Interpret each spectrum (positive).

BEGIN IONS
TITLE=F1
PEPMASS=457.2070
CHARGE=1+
69.034 20
85.029 25
107.086 78 C8H11+
121.101 31
127.039 30
133.101 999 C10H13+
135.081 58 C9H11O+
137.096 445 C9H13O+
145.049 20
149.132 114 C11H17+
151.112 22
163.148 42 C12H19+
173.132 63 C13H17+
191.143 762 C13H19O+
209.154 128 C13H21O2+
END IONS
Ion formula C22H33O10+; adduct and structure open. Class: Fatty Acyls. (p = 1.00). RT 5.0 min.

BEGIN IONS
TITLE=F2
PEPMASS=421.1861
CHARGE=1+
69.034 31
107.050 32
107.086 129 C8H11+
109.029 40
109.102 25
121.101 49 C9H13+
127.039 150 C6H7O3+
133.101 999 C10H13+
135.080 71 C9H11O+
137.096 561 C9H13O+
147.117 25
149.096 25
149.132 91 C11H17+
163.148 32
173.132 74 C13H17+
191.143 675 C13H19O+
213.039 63 C9H9O6+
231.050 33
END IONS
Ion formula C22H29O8+; adduct and structure open. (p = 0.93). RT 5.0 min.

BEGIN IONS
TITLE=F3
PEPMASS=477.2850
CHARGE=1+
81.034 283 C5H5O+
125.096 217 C8H13O+
175.112 175 C12H15O+
189.112 249 C9H17O4+
193.122 526 C12H17O2+
211.133 164 C12H19O3+
227.128 181 C12H19O4+
233.154 205 C15H21O2+
267.159 387 C15H23O4+
273.148 137 C17H21O3+
339.231 134 C23H31O2+
349.214 145
357.243 134 C23H33O3+
367.226 442 C24H31O3+
385.237 999 C24H33O4+ (C3H8O3 lost)
403.247 298 C24H35O5+ (C3H6O2 lost)
459.274 766 C27H39O6+ (H2O lost)
477.284 480 C27H41O7+ (precursor)
END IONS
Ion formula C27H41O7+; adduct and structure open. (p = 0.99). RT 5.9 min.

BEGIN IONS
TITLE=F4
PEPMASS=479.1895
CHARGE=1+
227.052 11
231.136 69 C13H20NaO2+
245.063 20
271.042 32 C9H12NaO8+
289.053 73 C9H14NaO9+
375.177 25 C19H28NaO6+
393.188 150 C19H30NaO7+ (C3H2O3 lost)
417.188 38 C21H30NaO7+ (CH2O3 lost)
435.199 536 C21H32NaO8+ (CO2 lost)
479.189 999 C22H32NaO10+ (precursor)
END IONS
C22H32NaO10+; most likely C22H32O10 as [M+Na]+. No structure assigned. (p = 0.97). RT 5.0 min.
Structure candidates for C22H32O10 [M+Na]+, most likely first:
CC1=CC(=O)CC(C)(C)C1C=CC(C)OC1OC(COC(=O)CC(=O)O)C(O)C(O)C1O (in silico) (16%)
none of these (84%)

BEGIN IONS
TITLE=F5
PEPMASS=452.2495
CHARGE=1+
57.034 36
61.029 33
69.034 66 C4H5O+
73.029 305 C3H5O2+
81.070 24
85.029 366 C4H5O2+
97.029 292 C5H5O2+
115.039 217 C5H7O3+
123.117 999 C9H15+
127.039 215 C6H7O3+
133.050 297 C5H9O4+
145.049 388 C6H9O4+
150.076 32
163.060 150 C6H11O5+
223.060 67 C11H11O5+
241.070 77 C11H13O6+
259.081 100
295.102 41 C11H19O9+
END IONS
C20H38NO10+; most likely C20H34O10 as [M+NH4]+. No structure assigned. (p = 0.99). RT 4.9 min.

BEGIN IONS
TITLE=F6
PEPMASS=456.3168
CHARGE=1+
59.050 543 C3H7O+
82.876 24
103.076 142 C5H11O2+
117.091 59 C6H13O2+
131.070 999 C6H11O3+
175.132 27
175.799 25
239.792 24
239.834 24
242.915 26
337.244 53
337.282 37
378.695 24
415.218 40
END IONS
C21H46NO9+; most likely C21H42O9 as [M+NH4]+. No structure assigned. Class: Organooxygen compounds. (p = 0.98). RT 6.3 min.
Structure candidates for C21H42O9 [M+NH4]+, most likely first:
CC(O)COC(C)COC(C)COC(C)COC(C)COC(C)COC(C)C(=O)O (in silico) (15%)
CC(O)COC(C)COC(C)COC(C)COC(C)COC(C)COCCC(=O)O (5%)
none of these (80%)

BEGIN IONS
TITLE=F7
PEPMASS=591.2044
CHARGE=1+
83.011 8
95.011 8
113.021 21 C3H6NaO3+
126.029 6
157.047 7
185.042 21 C6H10NaO5+
201.037 89 C6H10NaO6+
202.060 10
203.052 195 C6H12NaO6+
232.070 159 C11H13NaO4+•
233.078 59
381.128 65
397.127 10
411.140 10 C21H24NaO7+
429.157 5
560.185 10
591.204 999 C27H36NaO13+ (precursor)
END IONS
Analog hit: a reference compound | COc1ccc(C(OC2OC(CO)C(O)C(O)C2O)C(CO)Oc2ccc(C=CCO)cc2OC)cc1O | [M+Na]+ | delta +30.0106 | +CH2O. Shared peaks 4, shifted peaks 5. Ion C27H36NaO13+, neutral C27H36O13. Treat the relationship as a lead only. RT 4.3 min.

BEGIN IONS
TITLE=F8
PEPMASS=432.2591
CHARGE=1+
85.065 42 C5H9O+
95.086 129 C7H11+
107.086 26
113.060 118 C6H9O2+
119.086 50 C9H11+
123.081 123 C8H11O+
135.117 89 C10H15+
147.117 41 C11H15+
149.096 220 C10H13O+
151.149 24
161.132 88 C12H17+
163.111 89 C11H15O+
165.127 58 C11H17O+
179.143 28
189.127 144 C13H17O+
207.138 999 C13H19O2+
225.149 44 C13H21O3+
END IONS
C21H38NO8+; most likely C21H34O8 as [M+NH4]+. No structure assigned. (p = 0.95). RT 4.0 min.

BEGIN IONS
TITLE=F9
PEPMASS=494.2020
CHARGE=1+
93.034 34
149.060 104 C9H9O2+
153.091 44 C9H13O2+
163.039 40
167.070 38
177.055 204 C10H9O3+
179.070 36
180.078 24
181.086 158 C10H13O3+
182.093 36
191.070 99 C11H11O3+
192.078 108 C11H12O3+•
193.086 34
195.065 33
209.081 893 C11H13O4+
210.088 154 C11H14O4+•
223.060 999 C11H11O5+
383.113 29
END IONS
C24H32NO10+; most likely C24H28O10 as [M+NH4]+. No structure assigned. (p = 0.99). RT 4.3 min.
Structure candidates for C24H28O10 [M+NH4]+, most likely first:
COc1cc(C(=O)C(COC(C)=O)Oc2c(OC)cc(C)cc2OC)cc(OC)c1OC(C)=O (8%)
COc1cc(C(OC(C)=O)C(C)Oc2c(OC)cc(C=CC(=O)O)cc2OC)cc(OC)c1O (in silico) (4%)
none of these (88%)

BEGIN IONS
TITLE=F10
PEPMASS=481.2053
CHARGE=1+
119.086 27
175.147 29
233.151 30
245.063 87 C8H14NaO7+
287.037 39
289.053 477 C9H14NaO9+
337.164 26
383.149 31
395.205 23
419.203 193 C21H32NaO7+ (CH2O3 lost)
437.215 130 C21H34NaO8+ (CO2 lost)
463.194 999 C22H32NaO9+ (H2O lost)
481.204 560 C22H34NaO10+ (precursor)
END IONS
C22H34NaO10+; most likely C22H34O10 as [M+Na]+. No structure assigned. (p = 0.97). RT 5.2 min.
Structure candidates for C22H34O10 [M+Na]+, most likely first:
CC1=CC(O)CC(C)(C)C1C=CC(C)OC1OC(COC(=O)CC(=O)O)C(O)C(O)C1O (in silico) (10%)
CC1=C(C=CC(C)O)C(C)(C)CC(OC2OC(COC(=O)CC(=O)O)C(O)C(O)C2O)C1 (in silico) (4%)
none of these (86%)

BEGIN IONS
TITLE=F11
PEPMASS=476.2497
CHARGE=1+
95.086 43 C7H11+
109.101 81 C8H13+
119.086 72 C9H11+
133.101 150 C10H13+
135.117 47 C10H15+
137.096 70 C9H13O+
147.117 22
175.148 999 C13H19+
193.159 321 C13H21O+
337.096 26
337.132 22
END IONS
C22H38NO10+; most likely C22H34O10 as [M+NH4]+. No structure assigned. (p = 0.97). RT 4.8 min.
Structure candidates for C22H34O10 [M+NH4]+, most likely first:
CC1=CC(=O)CC(C)(C)C1CCC(C)OC1OC(COC(=O)CC(=O)O)C(O)C(O)C1O (26%)
none of these (74%)

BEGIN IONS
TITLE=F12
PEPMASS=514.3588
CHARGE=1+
59.050 497 C3H7O+
103.076 115 C5H11O2+
115.076 23
117.091 77 C6H13O2+
131.070 999 C6H11O3+
175.133 30
189.112 52 C9H17O4+
END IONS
C24H52NO10+; most likely C24H48O10 as [M+NH4]+. No structure assigned. (p = 0.98). RT 6.8 min.
Structure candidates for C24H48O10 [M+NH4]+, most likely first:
CC(O)COC(C)COC(C)COC(C)COC(C)COC(C)COC(C)COC(C)C(=O)O (in silico) (16%)
CC(O)COC(C)COC(C)COC(C)C(=O)OC(C)COC(C)COC(C)COC(C)CO (8%)
CC(O)COC(C)COC(C)COC(C)COC(C)COC(C)COC(C)COCCC(=O)O (4%)
none of these (72%)

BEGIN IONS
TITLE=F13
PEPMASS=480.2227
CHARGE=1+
93.034 43 C6H5O+
121.065 29
125.060 28
149.060 140 C9H9O2+
153.091 67 C9H13O2+
177.054 203 C10H9O3+
181.086 194 C10H13O3+
209.081 999 C11H13O4+
END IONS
C24H34NO9+; most likely C24H30O9 as [M+NH4]+. No structure assigned. (p = 0.97). RT 4.2 min.

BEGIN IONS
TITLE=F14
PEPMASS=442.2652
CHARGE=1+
61.029 91 C2H5O2+
69.034 152 C4H5O+
69.071 76
73.029 529 C3H5O2+
85.029 999 C4H5O2+
91.040 50 C3H7O3+
97.029 625 C5H5O2+
103.039 51 C4H7O3+
115.039 395 C5H7O3+
127.039 483 C6H7O3+
133.050 649 C5H9O4+
145.050 906 C6H9O4+
163.060 422 C6H11O5+
223.061 120 C11H11O5+
241.072 138 C11H13O6+
259.080 72
337.145 73
337.180 87
END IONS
C19H36O10, seen as [M+NH4]+. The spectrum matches 2-octoxy-6-[[(2S,3R,4S,5R)-3,4,5-trihydroxyoxan-2-yl]oxymethyl]oxane-3,4,5-triol, CCCCCCCCOC1OC(COC2OCC(O)C(O)C2O)C(O)C(O)C1O (MSI level 2). A positional isomer or stereoisomer could give the same spectrum. Compound class: Lipids and lipid-like molecules > Fatty Acyls. RT 5.2 min.

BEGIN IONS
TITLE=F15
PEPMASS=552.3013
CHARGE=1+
109.101 23
119.086 51 C9H11+
120.089 32
133.102 39
134.105 26
175.148 999 C13H19+
176.151 940
178.830 21
193.158 130 C13H21O+
194.162 155
340.420 23
487.150 24
END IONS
C25H46NO12+; most likely C25H42O12 as [M+NH4]+. No structure assigned. (p = 0.99). RT 3.9 min.
Structure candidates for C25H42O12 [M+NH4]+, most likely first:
3-hydroxy-beta-ionol 3-[glucosyl-(1->6)-glucoside], CC1=C(C=CC(C)O)C(C)(C)CC(OC2OC(COC3OC(CO)C(O)C(O)C3O)C(O)C(O)C2O)C1 (6%)
CC1=C(C=CC(C)OC2OC(CO)C(O)C(O)C2O)C(C)(C)CC(OC2OC(CO)C(O)C(O)C2O)C1 (4%)
none of these (90%)

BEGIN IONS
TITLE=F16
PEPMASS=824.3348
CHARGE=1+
149.060 223 C9H9O2+
167.071 151 C9H11O3+
177.055 290 C10H9O3+
181.050 222 C9H9O4+
181.087 251 C10H13O3+
191.070 372 C11H11O3+
193.088 104
209.081 999 C11H13O4+
233.079 74
263.092 149 C14H15O5+
263.763 63
316.677 68
341.198 70
385.125 96
521.639 67
734.526 74
747.309 81 C34H51O18+ (C5H3N lost)
787.854 78
END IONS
C39H54NO18+; most likely C39H50O18 as [M+NH4]+. No structure assigned. Class: Lignan glycosides. (p = 0.95). RT 5.0 min.
Structure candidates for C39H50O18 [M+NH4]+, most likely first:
COc1cc(C2OCC3C(c4cc(OC)c(OC(CO)C(O)c5cc(OC)c(OC6OC(CO)C(O)C(O)C6O)c(OC)c5)c(OC)c4)OCC23)cc(OC)c1O (9%)
COc1cc(C(O)C(CO)Oc2c(OC)cc(C3OCC4C(c5cc(OC)c(OC6OC(CO)C(O)C(O)C6O)c(OC)c5)OCC34)cc2OC)cc(OC)c1O (7%)
none of these (84%)

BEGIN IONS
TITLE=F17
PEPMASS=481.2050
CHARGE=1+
175.148 54 C13H19+
239.005 25
245.063 99 C8H14NaO7+
289.053 999 C9H14NaO9+
391.173 25
419.204 36
437.209 39
463.194 203 C22H32NaO9+ (H2O lost)
481.202 101 C22H34NaO10+ (precursor)
END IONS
C22H34NaO10+; most likely C22H34O10 as [M+Na]+. No structure assigned. (p = 0.98). RT 4.8 min.
Structure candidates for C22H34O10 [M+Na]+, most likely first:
CC1=CC(O)CC(C)(C)C1C=CC(C)OC1OC(COC(=O)CC(=O)O)C(O)C(O)C1O (in silico) (10%)
CC1=C(C=CC(C)O)C(C)(C)CC(OC2OC(COC(=O)CC(=O)O)C(O)C(O)C2O)C1 (in silico) (4%)
none of these (86%)

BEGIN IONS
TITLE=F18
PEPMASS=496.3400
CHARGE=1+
60.082 36
86.097 73 C5H12N+
104.107 775 C5H14NO+
111.031 20
184.073 999 C5H15NO4P+
258.110 32
262.830 21
264.038 21
273.831 22
313.272 24
333.151 36
415.384 23
457.047 24
478.326 132
496.340 257 C24H51NO7P+ (precursor)
END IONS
Lipid: LPC 16:0 (C24H50NO7P, [M+H]+). RT 6.3 min.

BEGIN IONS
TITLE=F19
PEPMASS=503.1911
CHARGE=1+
85.029 175 C4H5O2+
97.029 47 C5H5O2+
127.039 46 C6H7O3+
137.060 999 C8H9O2+
161.060 180 C10H9O2+
163.075 97 C10H11O2+
175.075 521 C11H11O2+
187.075 100 C12H11O2+
199.075 179 C13H11O2+
251.106 93 C17H15O2+
259.076 61 C18H11O2+
263.107 73 C18H15O2+
279.101 150 C18H15O3+
291.101 240 C19H15O3+
292.108 78
295.132 51 C19H19O3+
311.127 318 C19H19O4+
323.128 438 C20H19O4+
END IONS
Ion formula C26H31O10+; adduct and structure open. (p = 1.00). RT 4.7 min.

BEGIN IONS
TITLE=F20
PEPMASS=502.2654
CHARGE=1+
107.086 36
133.101 761 C10H13+
137.096 290 C9H13O+
149.132 70 C11H17+
163.148 23
173.132 52 C13H17+
191.143 999 C13H19O+
209.154 153 C13H21O2+
END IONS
C24H40NO10+; most likely C24H36O10 as [M+NH4]+. No structure assigned. Class: Fatty Acyls. (p = 0.99). RT 5.0 min.

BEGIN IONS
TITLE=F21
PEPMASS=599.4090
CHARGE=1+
107.086 154 C8H11+
119.086 171 C9H11+
121.101 303 C9H13+
133.101 137 C10H13+
143.085 134 C11H11+
145.101 176 C11H13+
151.075 130 C9H11O2+
157.101 177 C12H13+
165.091 355 C10H13O2+
167.107 224 C10H15O2+
171.117 164 C13H15+
203.143 170 C14H19O+
207.138 139 C13H19O2+
221.153 665 C14H21O2+
233.154 269 C15H21O2+
281.189 137 C20H25O+
507.347 807 C33H47O4+ (C7H8 lost)
599.409 999 C40H55O4+ (precursor)
END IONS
Ion formula C40H55O4+; adduct and structure open. Class: Prenol lipids. (p = 0.99). RT 7.3 min.

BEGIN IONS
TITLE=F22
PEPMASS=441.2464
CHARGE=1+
190.922 6
201.037 127 C6H10NaO6+
203.053 87 C6H12NaO6+
261.182 62 C15H26NaO2+
262.866 6
263.198 173 C15H28NaO2+
279.088 7
337.089 12
337.123 7
339.058 7
348.086 7
414.732 6
441.246 999 C21H38NaO8+ (precursor)
END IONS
C21H38NaO8+; most likely C21H38O8 as [M+Na]+. No structure assigned. (p = 0.98). RT 4.9 min.

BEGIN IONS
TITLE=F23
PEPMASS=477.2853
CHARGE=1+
81.034 266 C5H5O+
83.086 163 C6H11+
125.096 281 C8H13O+
147.117 158 C11H15+
175.112 178 C12H15O+
189.112 295 C9H17O4+
193.122 546 C12H17O2+
211.133 174 C12H19O3+
227.128 178 C12H19O4+
233.154 154 C15H21O2+
267.159 298 C15H23O4+
273.149 152 C17H21O3+
349.215 180 C24H29O2+
367.227 459 C24H31O3+
385.237 999 C24H33O4+ (C3H8O3 lost)
403.247 294 C24H35O5+ (C3H6O2 lost)
459.273 700 C27H39O6+ (H2O lost)
477.286 656 C27H41O7+ (precursor)
END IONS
Ion formula C27H41O7+; adduct and structure open. (p = 0.99). RT 5.5 min.

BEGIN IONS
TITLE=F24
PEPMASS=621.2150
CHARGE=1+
72.058 9
113.021 16 C3H6NaO3+
177.054 9
185.042 19 C6H10NaO5+
201.037 74 C6H10NaO6+
203.052 188 C6H12NaO6+
209.080 14 C11H13O4+
217.048 11 C10H10NaO4+
224.805 9
231.062 8
232.070 241 C11H13NaO4+•
233.078 90 C11H14NaO4+
268.739 9
281.864 9
315.152 8
411.140 153 C21H24NaO7+
441.152 21 C22H26NaO8+
621.215 999 C28H38NaO14+ (precursor)
END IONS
C28H38NaO14+; most likely C28H38O14 as [M+Na]+. No structure assigned. (p = 0.99). RT 4.2 min.
Structure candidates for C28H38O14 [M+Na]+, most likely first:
COc1cc(C(OC2OC(CO)C(O)C(O)C2O)C(CO)Oc2c(OC)cc(C=CCO)cc2OC)cc(OC)c1O (49%)
COc1cc(C(O)C(COC2OC(CO)C(O)C(O)C2O)Oc2c(OC)cc(CC=CO)cc2OC)cc(OC)c1O (10%)
COc1cc(C(O)C(COC2C(O)OC(CO)C(O)C2O)Oc2c(OC)cc(C=CCO)cc2OC)cc(OC)c1O (4%)
none of these (37%)

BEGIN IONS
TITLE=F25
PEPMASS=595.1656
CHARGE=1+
307.060 231 C18H11O5+
325.070 780 C18H13O6+
337.070 387 C19H13O6+
349.070 261
355.081 403 C19H15O7+
379.081 799
391.081 340
403.081 311
409.091 630
421.091 464
427.102 611 C22H19O9+
439.102 506
457.113 999 C23H21O10+
481.113 372 C25H21O10+
511.123 203 C26H23O11+ (CH8O4 lost)
523.124 253 C27H23O11+ (H8O4 lost)
541.134 294 C27H25O12+ (3 H2O lost)
559.145 229 C27H27O13+ (2 H2O lost)
END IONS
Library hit: Vicenin 2; C27H30O15; [M+H]+; OC1C(CO)OC(c2c(O)c(C3OC(CO)C(O)C(O)C3O)c(O)c3c(=O)cc(-c4ccc(O)cc4)oc23)C(O)C1O. Compound class: Phenylpropanoids and polyketides > Flavonoids. RT 3.8 min.

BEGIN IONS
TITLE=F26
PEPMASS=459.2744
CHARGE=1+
79.055 101 C6H7+
81.034 449 C5H5O+
81.071 111 C6H9+
83.086 168 C6H11+
95.050 196 C6H7O+
107.086 88 C8H11+
111.081 114 C7H11O+
119.086 101 C9H11+
125.096 83 C8H13O+
149.096 77 C10H13O+
157.101 145 C12H13+
175.112 115 C12H15O+
193.122 587 C12H17O2+
273.148 144 C17H21O3+
349.215 197 C24H29O2+
367.225 406
385.237 393 C24H33O4+ (C3H6O2 lost)
459.273 999 C27H39O6+ (precursor)
END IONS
Ion formula C27H39O6+; adduct and structure open. (p = 0.96). RT 5.5 min.

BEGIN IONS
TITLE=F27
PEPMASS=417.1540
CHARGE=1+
167.070 999 C9H11O3+
173.060 166 C11H9O2+
181.049 206 C9H9O4+
205.086 59 C12H13O3+
233.080 184 C13H13O4+
235.096 72 C13H15O4+
387.143 251 C21H23O7+ (CH2O lost)
417.154 365 C22H25O8+ (precursor)
END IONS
Ion formula C22H25O8+; adduct and structure open. Class: Furanoid lignans. (p = 0.99). RT 4.2 min.

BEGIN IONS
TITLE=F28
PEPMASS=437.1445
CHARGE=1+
59.962 24
63.999 23
85.029 83 C4H5O2+
97.029 28
107.049 185 C7H7O+
139.039 999 C7H7O3+
145.050 33
149.060 295 C9H9O2+
163.039 35
169.050 44 C8H9O4+
175.206 27
191.070 33
246.992 27
275.091 473 C15H15O5+
END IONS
OCC1OC(Oc2cc(O)c3c(c2)OC(c2ccc(O)cc2)C(O)C3)C(O)C(O)C1O or a close isomer (C21H24O10, [M+H]+). Class: Flavonoids. (p = 0.93). RT 3.4 min.
Structure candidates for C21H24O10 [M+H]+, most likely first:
OCC1OC(Oc2cc(O)c3c(c2)OC(c2ccc(O)cc2)C(O)C3)C(O)C(O)C1O (38%)
epiafzelechin 3-o-beta-d-allopyranoside, OCC1OC(OC2Cc3c(O)cc(O)cc3OC2c2ccc(O)cc2)C(O)C(O)C1O (7%)
OCC1OC(Oc2cc(O)cc3c2CC(O)C(c2ccc(O)cc2)O3)C(O)C(O)C1O (4%)
OCC1OC(Oc2ccc(C3Oc4cc(O)cc(O)c4CC3O)cc2)C(O)C(O)C1O (4%)
none of these (47%)

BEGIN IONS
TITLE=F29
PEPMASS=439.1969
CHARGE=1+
69.034 42 C4H5O+
107.049 24
107.086 110 C8H11+
109.102 33
121.101 48 C9H13+
127.039 36
133.101 999 C10H13+
135.081 55 C9H11O+
137.096 514 C9H13O+
147.117 26
149.096 64 C10H13O+
149.133 109 C11H17+
163.148 37
173.133 83 C13H17+
189.127 21
191.143 622 C13H19O+
203.052 176
259.166 48
END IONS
Ion formula C22H31O9+; adduct and structure open. (p = 0.94). RT 5.0 min.

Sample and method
Source: Goeppertia zebrina
Acquired on: Orbitrap Fusion
Study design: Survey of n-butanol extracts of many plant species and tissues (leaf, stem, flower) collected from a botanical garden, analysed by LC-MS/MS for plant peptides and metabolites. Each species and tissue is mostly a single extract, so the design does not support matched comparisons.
Material: leaf
Setting: botanical garden, adult live plants
Title: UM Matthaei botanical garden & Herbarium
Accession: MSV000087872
